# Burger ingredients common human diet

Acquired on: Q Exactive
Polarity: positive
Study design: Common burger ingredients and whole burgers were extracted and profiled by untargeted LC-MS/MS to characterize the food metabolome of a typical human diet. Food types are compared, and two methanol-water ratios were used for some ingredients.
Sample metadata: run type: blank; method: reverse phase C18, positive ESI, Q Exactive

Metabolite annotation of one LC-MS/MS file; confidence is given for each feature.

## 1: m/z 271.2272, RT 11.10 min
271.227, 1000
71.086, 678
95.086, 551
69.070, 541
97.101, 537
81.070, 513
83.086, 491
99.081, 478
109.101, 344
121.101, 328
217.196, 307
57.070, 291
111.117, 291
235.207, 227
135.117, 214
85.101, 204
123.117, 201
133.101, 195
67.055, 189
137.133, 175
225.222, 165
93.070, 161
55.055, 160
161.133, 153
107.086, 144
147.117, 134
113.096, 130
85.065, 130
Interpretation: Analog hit: FA 18:2;O | [M+H]+ | delta -26.0157 | -C2H2. That gives C16H30O3 ([M+H]+). Suggests C2H2 fewer. The link is tentative.
Assigned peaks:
  m/z 55.055 C4H7+
  m/z 57.070 C4H9+
  m/z 67.055 C5H7+
  m/z 69.070 C5H9+
  m/z 71.086 C5H11+
  m/z 81.070 C6H9+
  m/z 83.086 C6H11+
  m/z 85.065 C5H9O+
  m/z 85.101 C6H13+
  m/z 93.070 C7H9+
  m/z 95.086 C7H11+
  m/z 97.101 C7H13+
  m/z 99.081 C6H11O+
  m/z 107.086 C8H11+
  m/z 109.101 C8H13+
  m/z 111.117 C8H15+
  m/z 113.096 C7H13O+
  m/z 121.101 C9H13+
  m/z 123.117 C9H15+
  m/z 133.101 C10H13+
  m/z 135.117 C10H15+
  m/z 137.133 C10H17+
  m/z 147.117 C11H15+
  m/z 217.196 C16H25+
  m/z 235.207 C16H27O+
  m/z 271.227 precursor

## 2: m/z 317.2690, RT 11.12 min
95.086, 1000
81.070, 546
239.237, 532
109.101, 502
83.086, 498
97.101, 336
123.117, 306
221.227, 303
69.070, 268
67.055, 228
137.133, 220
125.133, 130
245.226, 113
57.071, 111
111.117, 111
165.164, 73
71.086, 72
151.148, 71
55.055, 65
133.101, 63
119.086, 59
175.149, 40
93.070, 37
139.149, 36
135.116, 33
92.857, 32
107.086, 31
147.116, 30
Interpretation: C18H37O4+; most likely C18H36O4 as [M+H]+. No structure assigned. Likely class: Fatty Acyls.
Ranked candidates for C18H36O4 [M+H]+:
  2,4-dihydroxyhexadecyl acetate, CCCCCCCCCCCCC(O)CC(O)COC(C)=O (15%)
  none of these (85%)
Assigned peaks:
  m/z 55.055 C4H7+
  m/z 57.071 C4H9+
  m/z 67.055 C5H7+
  m/z 69.070 C5H9+
  m/z 71.086 C5H11+
  m/z 81.070 C6H9+
  m/z 83.086 C6H11+
  m/z 95.086 C7H11+
  m/z 97.101 C7H13+
  m/z 109.101 C8H13+
  m/z 111.117 C8H15+
  m/z 119.086 C9H11+
  m/z 123.117 C9H15+
  m/z 125.133 C9H17+
  m/z 133.101 C10H13+
  m/z 137.133 C10H17+
  m/z 151.148 C11H19+
  m/z 165.164 C12H21+
  m/z 221.227 C16H29+
  m/z 239.237 C16H31O+
  m/z 245.226 C18H29+

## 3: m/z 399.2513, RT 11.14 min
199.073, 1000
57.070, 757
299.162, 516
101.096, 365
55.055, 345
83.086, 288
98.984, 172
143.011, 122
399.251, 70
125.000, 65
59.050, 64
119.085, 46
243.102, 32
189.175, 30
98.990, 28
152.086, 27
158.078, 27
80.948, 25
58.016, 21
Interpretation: C18H39O7P, seen as [M+H]+; assigned to Tri(butoxyethyl)phosphate, CCCCOCCOP(=O)(OCCOCCCC)OCCOCCCC. Likely class: Organic phosphoric acids and derivatives.
Ranked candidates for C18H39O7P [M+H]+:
  Tri(butoxyethyl)phosphate, CCCCOCCOP(=O)(OCCOCCCC)OCCOCCCC (97%)
  none of these (3%)
Assigned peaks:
  m/z 55.055 C4H7+
  m/z 57.070 C4H9+ from *CCCC
  m/z 59.050 C3H7O+
  m/z 83.086 C6H11+
  m/z 98.984 H4O4P+
  m/z 101.096 C6H13O+ from *CCOCCCC
  m/z 119.085 C9H11+
  m/z 125.000 C2H6O4P+
  m/z 143.011 C2H8O5P+
  m/z 199.073 C6H16O5P+
  m/z 299.162 C12H28O6P+ from *OP(=O)(OCCOCCCC)OCCOCCCC
  m/z 399.251 precursor

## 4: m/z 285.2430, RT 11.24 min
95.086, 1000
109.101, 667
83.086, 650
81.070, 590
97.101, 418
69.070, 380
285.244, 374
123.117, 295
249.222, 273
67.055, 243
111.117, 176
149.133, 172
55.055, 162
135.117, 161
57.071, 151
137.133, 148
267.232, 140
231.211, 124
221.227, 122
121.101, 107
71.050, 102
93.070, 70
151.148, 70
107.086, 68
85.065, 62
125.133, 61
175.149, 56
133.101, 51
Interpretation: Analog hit: FA 16:1 | [M+H]+ | delta +30.0106 | +CH2O. Ion C17H33O3+, neutral C17H32O3. The link is tentative.
Assigned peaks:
  m/z 55.055 C4H7+
  m/z 57.071 C4H9+
  m/z 67.055 C5H7+
  m/z 69.070 C5H9+
  m/z 71.050 C4H7O+
  m/z 81.070 C6H9+
  m/z 83.086 C6H11+
  m/z 85.065 C5H9O+
  m/z 93.070 C7H9+
  m/z 95.086 C7H11+
  m/z 97.101 C7H13+
  m/z 107.086 C8H11+
  m/z 109.101 C8H13+
  m/z 111.117 C8H15+
  m/z 121.101 C9H13+
  m/z 123.117 C9H15+
  m/z 125.133 C9H17+
  m/z 135.117 C10H15+
  m/z 137.133 C10H17+
  m/z 149.133 C11H17+
  m/z 151.148 C11H19+
  m/z 249.222 C17H29O+
  m/z 267.232 C17H31O2+
  m/z 285.244 precursor

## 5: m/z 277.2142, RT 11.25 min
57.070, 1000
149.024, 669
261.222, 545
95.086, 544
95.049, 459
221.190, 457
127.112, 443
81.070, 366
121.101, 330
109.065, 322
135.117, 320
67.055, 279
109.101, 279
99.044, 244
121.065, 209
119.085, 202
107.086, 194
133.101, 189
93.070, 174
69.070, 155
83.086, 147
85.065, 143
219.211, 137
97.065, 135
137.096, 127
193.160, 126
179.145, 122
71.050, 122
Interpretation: The ion is C16H30NaO2+. Another ion of the same compound would help confirm this.
Assigned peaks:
  m/z 57.070 C4H9+
  m/z 67.055 C5H7+
  m/z 69.070 C5H9+
  m/z 71.050 C4H7O+
  m/z 81.070 C6H9+
  m/z 83.086 C6H11+
  m/z 85.065 C5H9O+
  m/z 93.070 C7H9+
  m/z 95.049 C6H7O+
  m/z 95.086 C7H11+
  m/z 97.065 C6H9O+
  m/z 99.044 C5H7O2+
  m/z 107.086 C8H11+
  m/z 109.065 C7H9O+
  m/z 109.101 C8H13+
  m/z 119.085 C9H11+
  m/z 121.101 C9H13+
  m/z 127.112 C8H15O+
  m/z 133.101 C10H13+
  m/z 135.117 C10H15+
  m/z 137.096 C9H13O+
  m/z 193.160 C13H21O+
  m/z 219.211 C16H27+
  m/z 221.190 C15H25O+

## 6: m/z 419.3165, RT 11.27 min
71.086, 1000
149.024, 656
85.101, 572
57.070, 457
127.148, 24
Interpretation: Neutral formula C26H42O4 ([M+H]+); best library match Diisononyl phthalate, SMILES CC(C)CCCCCCOC(=O)c1ccccc1C(=O)OCCCCCCC(C)C. Ambiguous: Maxacalcitol (C=C1C(=CC=C2CCCC3(C)C2CCC3C(C)OCCC(C)(C)O)CC(O)CC1O) fits too. Class: Benzenoids > Benzene and substituted derivatives.
Assigned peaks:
  m/z 57.070 C4H9+
  m/z 71.086 C5H11+
  m/z 85.101 C6H13+
  m/z 149.024 C8H5O3+

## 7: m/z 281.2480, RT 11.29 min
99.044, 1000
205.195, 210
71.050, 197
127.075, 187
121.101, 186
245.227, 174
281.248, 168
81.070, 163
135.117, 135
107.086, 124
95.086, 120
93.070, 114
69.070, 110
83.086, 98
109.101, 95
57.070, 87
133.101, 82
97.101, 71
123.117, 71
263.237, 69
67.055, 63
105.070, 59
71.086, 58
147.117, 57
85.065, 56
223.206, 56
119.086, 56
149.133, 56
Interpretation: The ion is C18H33O2+.
Ranked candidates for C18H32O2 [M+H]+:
  octadec-9-ene-2,5-dione, CCCCCCCCC=CCCCC(=O)CCC(C)=O (6%)
  none of these (94%)
Assigned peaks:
  m/z 57.070 C4H9+
  m/z 67.055 C5H7+
  m/z 69.070 C5H9+
  m/z 71.050 C4H7O+
  m/z 71.086 C5H11+
  m/z 81.070 C6H9+
  m/z 83.086 C6H11+
  m/z 85.065 C5H9O+
  m/z 93.070 C7H9+
  m/z 95.086 C7H11+
  m/z 97.101 C7H13+
  m/z 99.044 C5H7O2+
  m/z 105.070 C8H9+
  m/z 107.086 C8H11+
  m/z 109.101 C8H13+
  m/z 119.086 C9H11+
  m/z 121.101 C9H13+
  m/z 123.117 C9H15+
  m/z 127.075 C7H11O2+
  m/z 133.101 C10H13+
  m/z 135.117 C10H15+
  m/z 147.117 C11H15+
  m/z 149.133 C11H17+
  m/z 205.195 C15H25+
  m/z 223.206 C15H27O+
  m/z 245.227 C18H29+
  m/z 263.237 C18H31O+
  m/z 281.248 precursor

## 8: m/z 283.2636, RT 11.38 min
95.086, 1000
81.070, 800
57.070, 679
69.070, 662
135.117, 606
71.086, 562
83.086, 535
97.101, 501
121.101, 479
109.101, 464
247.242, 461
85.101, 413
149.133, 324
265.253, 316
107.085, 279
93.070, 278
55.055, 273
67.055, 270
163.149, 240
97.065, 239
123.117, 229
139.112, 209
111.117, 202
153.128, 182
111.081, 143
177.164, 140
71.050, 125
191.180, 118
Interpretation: The ion is C18H35O2+.
Assigned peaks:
  m/z 55.055 C4H7+
  m/z 57.070 C4H9+
  m/z 67.055 C5H7+
  m/z 69.070 C5H9+
  m/z 71.050 C4H7O+
  m/z 71.086 C5H11+
  m/z 81.070 C6H9+
  m/z 83.086 C6H11+
  m/z 85.101 C6H13+
  m/z 93.070 C7H9+
  m/z 95.086 C7H11+
  m/z 97.065 C6H9O+
  m/z 97.101 C7H13+
  m/z 107.085 C8H11+
  m/z 109.101 C8H13+
  m/z 111.081 C7H11O+
  m/z 111.117 C8H15+
  m/z 121.101 C9H13+
  m/z 123.117 C9H15+
  m/z 135.117 C10H15+
  m/z 139.112 C9H15O+
  m/z 149.133 C11H17+
  m/z 153.128 C10H17O+
  m/z 247.242 C18H31+
  m/z 265.253 C18H33O+

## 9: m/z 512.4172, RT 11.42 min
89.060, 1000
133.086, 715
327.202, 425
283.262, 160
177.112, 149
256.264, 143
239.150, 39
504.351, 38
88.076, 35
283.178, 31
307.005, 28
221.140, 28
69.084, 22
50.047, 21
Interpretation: C26H58NO8+; most likely C26H54O8 as [M+NH4]+. No structure assigned. Likely class: Organooxygen compounds.
Ranked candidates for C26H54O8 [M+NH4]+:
  Dodecylheptaglycol, CCCCCCCCCCCCOCCOCCOCCOCCOCCOCCOCCO (30%)
  CCCCCCCCCCC(C)OCCOCCOCCOCCOCCOCCOCCO (in silico) (5%)
  none of these (65%)
Assigned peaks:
  m/z 89.060 C4H9O2+
  m/z 133.086 C6H13O3+
  m/z 177.112 C8H17O4+
  m/z 256.264 C16H34NO+
  m/z 327.202 C14H31O8+

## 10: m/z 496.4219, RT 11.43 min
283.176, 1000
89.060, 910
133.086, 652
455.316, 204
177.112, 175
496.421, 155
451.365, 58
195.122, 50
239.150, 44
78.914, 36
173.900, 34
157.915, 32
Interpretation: C26H58NO7+; most likely C26H54O7 as [M+NH4]+. No structure assigned.
Ranked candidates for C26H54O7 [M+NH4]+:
  3,6,9,12,15,18-Hexaoxadotriacontan-1-ol, CCCCCCCCCCCCCCOCCOCCOCCOCCOCCOCCO (30%)
  CCCCCCCCCCCCC(C)OCCOCCOCCOCCOCCOCCO (in silico) (7%)
  none of these (63%)
Assigned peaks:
  m/z 195.122 C8H19O5+
  m/z 239.150 C10H23O6+
  m/z 283.176 C12H27O7+
  m/z 496.421 precursor

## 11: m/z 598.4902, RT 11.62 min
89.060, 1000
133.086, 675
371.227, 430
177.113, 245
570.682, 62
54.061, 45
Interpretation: C31H68NO9+; most likely C31H64O9 as [M+NH4]+. No structure assigned.
Ranked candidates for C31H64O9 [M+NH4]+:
  CCCCCCCCCCCCCCCOCCOCCOCCOCCOCCOCCOCCOCCO (26%)
  CCCCCCCCCCCCCC(C)OCCOCCOCCOCCOCCOCCOCCOCCO (in silico) (5%)
  CC(C)CCCC(C)CCCC(C)CCOCCOCCOCCOCCOCCOCCOCCOCCO (4%)
  none of these (65%)

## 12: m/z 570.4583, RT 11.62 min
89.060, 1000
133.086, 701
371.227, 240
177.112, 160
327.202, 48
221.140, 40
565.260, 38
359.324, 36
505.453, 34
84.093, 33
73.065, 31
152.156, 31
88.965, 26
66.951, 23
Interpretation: C29H64NO9+; most likely C29H60O9 as [M+NH4]+. No structure assigned.
Ranked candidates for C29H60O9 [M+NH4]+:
  CCCCCCCCCCCC(C)OCCOCCOCCOCCOCCOCCOCCOCCO (26%)
  CCCCCCCCCCCCCOCCOCCOCCOCCOCCOCCOCCOCCO (14%)
  CCCCCCCCCCC(CC)OCCOCCOCCOCCOCCOCCOCCOCCO (in silico) (4%)
  CCCCCCC(CCCCCC)OCCOCCOCCOCCOCCOCCOCCOCCO (in silico) (3%)
  none of these (53%)
Assigned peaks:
  m/z 89.060 C4H9O2+
  m/z 133.086 C6H13O3+
  m/z 177.112 C8H17O4+
  m/z 221.140 C10H21O5+
  m/z 327.202 C14H31O8+
  m/z 371.227 C16H35O9+

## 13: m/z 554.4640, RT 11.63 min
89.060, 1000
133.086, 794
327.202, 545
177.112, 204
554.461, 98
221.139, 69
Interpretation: C29H64NO8+; most likely C29H60O8 as [M+NH4]+. No structure assigned.
Ranked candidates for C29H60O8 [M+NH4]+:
  CCCCCCCCCCCCCCCOCCOCCOCCOCCOCCOCCOCCO (24%)
  CCCCCCCCCCCCCC(C)OCCOCCOCCOCCOCCOCCOCCO (in silico) (6%)
  none of these (70%)
Assigned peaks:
  m/z 327.202 C14H31O8+
  m/z 554.461 precursor

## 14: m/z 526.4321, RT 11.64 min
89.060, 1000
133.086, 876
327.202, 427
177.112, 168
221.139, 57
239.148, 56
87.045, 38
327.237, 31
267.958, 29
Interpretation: C27H60NO8+; most likely C27H56O8 as [M+NH4]+. No structure assigned. Likely class: Organooxygen compounds.
Ranked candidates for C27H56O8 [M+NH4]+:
  CCCCCCCCCCCCCOCCOCCOCCOCCOCCOCCOCCO (19%)
  CCCCCCCCCCCC(C)OCCOCCOCCOCCOCCOCCOCCO (in silico) (10%)
  none of these (71%)
Assigned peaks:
  m/z 239.148 C10H23O6+
  m/z 327.202 C14H31O8+

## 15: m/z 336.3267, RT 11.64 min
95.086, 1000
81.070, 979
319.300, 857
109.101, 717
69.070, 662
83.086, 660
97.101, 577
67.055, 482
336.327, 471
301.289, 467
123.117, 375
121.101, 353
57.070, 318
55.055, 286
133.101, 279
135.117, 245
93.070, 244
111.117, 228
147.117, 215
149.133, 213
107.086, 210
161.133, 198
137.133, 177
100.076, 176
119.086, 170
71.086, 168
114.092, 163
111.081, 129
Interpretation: The ion is C22H42NO+.
Assigned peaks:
  m/z 55.055 C4H7+
  m/z 57.070 C4H9+
  m/z 67.055 C5H7+
  m/z 69.070 C5H9+
  m/z 71.086 C5H11+
  m/z 81.070 C6H9+
  m/z 83.086 C6H11+
  m/z 93.070 C7H9+
  m/z 95.086 C7H11+
  m/z 97.101 C7H13+
  m/z 100.076 C5H10NO+
  m/z 107.086 C8H11+
  m/z 109.101 C8H13+
  m/z 111.081 C7H11O+
  m/z 111.117 C8H15+
  m/z 114.092 C6H12NO+
  m/z 119.086 C9H11+
  m/z 121.101 C9H13+
  m/z 123.117 C9H15+
  m/z 133.101 C10H13+
  m/z 135.117 C10H15+
  m/z 137.133 C10H17+
  m/z 147.117 C11H15+
  m/z 149.133 C11H17+
  m/z 161.133 C12H17+
  m/z 301.289 C22H37+
  m/z 319.300 C22H39O+
  m/z 336.327 precursor

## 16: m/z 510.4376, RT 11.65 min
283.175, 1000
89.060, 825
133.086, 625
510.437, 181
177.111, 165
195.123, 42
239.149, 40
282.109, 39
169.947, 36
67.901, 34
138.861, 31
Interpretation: C27H60NO7+; most likely C27H56O7 as [M+NH4]+. No structure assigned.
Ranked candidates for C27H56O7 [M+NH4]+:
  CCCCCCCCCCCCCCCOCCOCCOCCOCCOCCOCCO (36%)
  CCCCCCCCCCCCCC(C)OCCOCCOCCOCCOCCOCCO (in silico) (7%)
  none of these (57%)
Assigned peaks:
  m/z 195.123 C8H19O5+
  m/z 283.175 C12H27O7+
  m/z 510.437 precursor

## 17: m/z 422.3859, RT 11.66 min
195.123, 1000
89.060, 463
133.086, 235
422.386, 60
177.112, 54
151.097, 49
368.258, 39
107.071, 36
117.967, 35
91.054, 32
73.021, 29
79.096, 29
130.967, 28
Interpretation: C23H52NO5+; most likely C23H48O5 as [M+NH4]+. No structure assigned.
Ranked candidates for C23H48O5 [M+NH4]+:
  2-[2-[2-(2-pentadecoxyethoxy)ethoxy]ethoxy]ethanol, CCCCCCCCCCCCCCCOCCOCCOCCOCCO (48%)
  none of these (52%)
Assigned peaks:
  m/z 151.097 C6H15O4+
  m/z 195.123 C8H19O5+
  m/z 422.386 precursor

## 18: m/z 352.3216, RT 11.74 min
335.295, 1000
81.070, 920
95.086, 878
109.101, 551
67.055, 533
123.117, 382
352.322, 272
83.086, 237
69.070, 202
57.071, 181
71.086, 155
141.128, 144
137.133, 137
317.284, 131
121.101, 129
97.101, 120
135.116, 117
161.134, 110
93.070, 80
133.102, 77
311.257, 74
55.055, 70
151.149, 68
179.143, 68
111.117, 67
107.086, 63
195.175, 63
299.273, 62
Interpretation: The ion is C22H42NO2+.
Assigned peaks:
  m/z 55.055 C4H7+
  m/z 57.071 C4H9+
  m/z 67.055 C5H7+
  m/z 69.070 C5H9+
  m/z 71.086 C5H11+
  m/z 81.070 C6H9+
  m/z 83.086 C6H11+
  m/z 93.070 C7H9+
  m/z 95.086 C7H11+
  m/z 97.101 C7H13+
  m/z 107.086 C8H11+
  m/z 109.101 C8H13+
  m/z 111.117 C8H15+
  m/z 121.101 C9H13+
  m/z 123.117 C9H15+
  m/z 133.102 C10H13+
  m/z 135.116 C10H15+
  m/z 137.133 C10H17+
  m/z 141.128 C9H17O+
  m/z 151.149 C11H19+
  m/z 161.134 C12H17+
  m/z 179.143 C12H19O+
  m/z 195.175 C13H23O+
  m/z 299.273 C22H35+
  m/z 317.284 C22H37O+
  m/z 335.295 C22H39O2+
  m/z 352.322 precursor

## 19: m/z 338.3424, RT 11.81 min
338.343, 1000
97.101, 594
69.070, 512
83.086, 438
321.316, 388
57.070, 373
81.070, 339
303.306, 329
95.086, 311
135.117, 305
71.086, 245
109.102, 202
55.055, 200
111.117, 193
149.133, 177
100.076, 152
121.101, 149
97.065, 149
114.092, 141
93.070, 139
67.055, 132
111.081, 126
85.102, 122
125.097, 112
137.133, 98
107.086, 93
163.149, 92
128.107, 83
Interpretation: Lipid FA 22:1 amide (C22H43NO, [M+H]+), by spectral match. (fatty acid amide).
Assigned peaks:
  m/z 55.055 C4H7+
  m/z 57.070 C4H9+
  m/z 67.055 C5H7+
  m/z 69.070 C5H9+
  m/z 71.086 C5H11+
  m/z 81.070 C6H9+
  m/z 83.086 C6H11+
  m/z 85.102 C6H13+
  m/z 93.070 C7H9+
  m/z 95.086 C7H11+
  m/z 97.065 C6H9O+
  m/z 97.101 C7H13+
  m/z 100.076 C5H10NO+
  m/z 107.086 C8H11+
  m/z 109.102 C8H13+
  m/z 111.081 C7H11O+
  m/z 111.117 C8H15+
  m/z 114.092 C6H12NO+
  m/z 121.101 C9H13+
  m/z 125.097 C8H13O+
  m/z 128.107 C7H14NO+
  m/z 135.117 C10H15+
  m/z 137.133 C10H17+
  m/z 149.133 C11H17+
  m/z 163.149 C12H19+
  m/z 303.306 C22H39+
  m/z 321.316 C22H41O+
  m/z 338.343 precursor

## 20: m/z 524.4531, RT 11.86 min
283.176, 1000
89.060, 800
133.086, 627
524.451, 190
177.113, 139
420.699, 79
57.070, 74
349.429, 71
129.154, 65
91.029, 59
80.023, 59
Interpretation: C28H62NO7+; most likely C28H58O7 as [M+NH4]+. No structure assigned.
Ranked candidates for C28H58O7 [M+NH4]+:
  CCCCCCCCCCCCCCCCOCCOCCOCCOCCOCCOCCO (45%)
  CCCCCCCCCCCCCCC(C)OCCOCCOCCOCCOCCOCCO (in silico) (4%)
  none of these (51%)
Assigned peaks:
  m/z 57.070 C4H9+
  m/z 283.176 C12H27O7+
  m/z 524.451 precursor

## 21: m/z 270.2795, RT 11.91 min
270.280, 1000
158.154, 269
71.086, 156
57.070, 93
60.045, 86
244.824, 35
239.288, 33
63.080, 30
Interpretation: C17H36NO+; most likely C17H35NO as [M+H]+. No structure assigned.
Ranked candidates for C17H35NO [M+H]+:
  N,N-bis(2-ethylhexyl)formamide, CCCCC(CC)CN(C=O)CC(CC)CCCC (28%)
  N,N-dioctylformamide, CCCCCCCCN(C=O)CCCCCCCC (6%)
  N-octylnonanamide, CCCCCCCCNC(=O)CCCCCCCC (4%)
  none of these (62%)
Assigned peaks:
  m/z 57.070 C4H9+
  m/z 60.045 C2H6NO+
  m/z 71.086 C5H11+
  m/z 158.154 C9H20NO+
  m/z 270.280 precursor

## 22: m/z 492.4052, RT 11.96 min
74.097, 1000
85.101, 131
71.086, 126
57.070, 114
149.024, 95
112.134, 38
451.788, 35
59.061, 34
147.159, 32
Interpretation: The ion is C30H54NO4+. Likely class: Benzene and substituted derivatives.
Assigned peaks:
  m/z 57.070 C4H9+
  m/z 71.086 C5H11+
  m/z 85.101 C6H13+
  m/z 149.024 C8H5O3+
